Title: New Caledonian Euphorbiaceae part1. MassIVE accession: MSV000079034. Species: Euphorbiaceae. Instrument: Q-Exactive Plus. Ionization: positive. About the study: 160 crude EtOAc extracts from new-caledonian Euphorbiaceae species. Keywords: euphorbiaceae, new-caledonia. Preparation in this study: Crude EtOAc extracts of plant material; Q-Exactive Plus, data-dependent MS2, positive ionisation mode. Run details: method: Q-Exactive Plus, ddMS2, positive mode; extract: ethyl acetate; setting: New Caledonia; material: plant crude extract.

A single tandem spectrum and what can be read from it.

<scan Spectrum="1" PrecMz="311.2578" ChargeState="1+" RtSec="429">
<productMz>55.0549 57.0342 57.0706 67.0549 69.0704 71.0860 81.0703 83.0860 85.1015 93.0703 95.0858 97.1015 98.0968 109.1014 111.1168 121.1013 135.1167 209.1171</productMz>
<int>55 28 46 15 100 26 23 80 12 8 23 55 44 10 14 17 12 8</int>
<annotation>"C4H7+" "C3H5O+" "C4H9+" "C5H7+" "C5H9+" "C5H11+" "C6H9+" "C6H11+" "C6H13+" "C7H9+" "C7H11+" "C7H13+" "" "C8H13+" "C8H15+" "" "" ""</annotation>
</scan>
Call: Lipid MG 16:1 (C19H36O4, [M+H-H2O]+), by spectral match. The chain is known only by its carbons and double bonds. Compound class: monoacylglycerol.
